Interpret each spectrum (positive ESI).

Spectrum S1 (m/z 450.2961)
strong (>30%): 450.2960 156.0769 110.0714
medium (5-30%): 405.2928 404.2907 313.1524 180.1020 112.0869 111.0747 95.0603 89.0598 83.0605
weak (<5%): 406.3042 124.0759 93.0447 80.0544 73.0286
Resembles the [M+H]+ spectrum of FA 18:2 amide of histidine (m/z 418.3064); the precursor differs by +O2. 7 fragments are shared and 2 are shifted. That gives C24H39N3O5 ([M+H]+). The formula is firmer than the structure. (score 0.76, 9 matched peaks). tR 3.5 min.
Annotated peaks: 83.0605 = C4H7N2+; 93.0447 = C5H5N2+; 95.0603 = C5H7N2+; 110.0714 = C5H8N3+; 112.0869 = C5H10N3+; 156.0769 = C6H10N3O2+; 404.2907 = C23H38N3O3+ (CH2O2 lost); 450.2960 = C24H40N3O5+ precursor

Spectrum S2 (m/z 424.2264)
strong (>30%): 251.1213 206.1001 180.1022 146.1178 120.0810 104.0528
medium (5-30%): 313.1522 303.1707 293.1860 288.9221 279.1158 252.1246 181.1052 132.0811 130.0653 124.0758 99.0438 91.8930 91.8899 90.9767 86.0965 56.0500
Likely formula C21H33N3O4S ([M+H]+, ion C21H34N3O4S+). tR 3.5 min.
Annotated peaks: 56.0500 = C3H6N+; 86.0965 = C5H12N+; 99.0438 = C5H7O2+; 104.0528 = C4H10NS+; 120.0810 = C8H10N+; 124.0758 = C7H10NO+; 130.0653 = C9H8N+; 132.0811 = C9H10N+; 146.1178 = C7H16NO2+; 180.1022 = C10H14NO2+; 206.1001 = C12H16NS+; 251.1213 = C13H19N2OS+ (C8H15NO3 lost); 279.1158 = C14H19N2O2S+ (C7H15NO2 lost); 293.1860 = C16H25N2O3+ (C5H9NOS lost); 303.1707 = C17H23N2O3+ (C4H11NOS lost)
Ranked candidates for C21H33N3O4S [M+H]+: COC(=O)C(CC(C)C)NC(=O)C(Cc1ccccc1)NC(=O)C(N)CCSC (in silico), p=0.14; CCC(C)C(NC(=O)C(Cc1ccccc1)NC(=O)C(N)CCSC)C(=O)OC (in silico), p=0.03; none of these, p=0.83

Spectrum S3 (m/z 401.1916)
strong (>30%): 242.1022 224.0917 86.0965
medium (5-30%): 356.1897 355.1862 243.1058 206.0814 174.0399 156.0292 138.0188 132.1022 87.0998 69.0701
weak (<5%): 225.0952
Likely formula C18H28N2O8 ([M+H]+, ion C18H29N2O8+). Class: Carboxylic acids and derivatives. tR 3.5 min.
Annotated peaks: 69.0701 = C5H9+; 86.0965 = C5H12N+; 132.1022 = C6H14NO2+; 138.0188 = C6H4NO3+; 156.0292 = C6H6NO4+; 174.0399 = C6H8NO5+; 206.0814 = C11H12NO3+ (C7H17NO5 lost); 224.0917 = C11H14NO4+ (C7H15NO4 lost); 242.1022 = C11H16NO5+ (C7H13NO3 lost); 355.1862 = C17H27N2O6+ (CH2O2 lost)

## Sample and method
Organism: Homo sapiens
Instrument: Q Exactive
Study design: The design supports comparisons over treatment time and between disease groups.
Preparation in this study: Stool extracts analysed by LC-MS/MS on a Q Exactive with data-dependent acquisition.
Material: feces
Clinical group: ulcerative colitis
Time: week 1
Project: Untargeted Metabolomics Samples UCSD
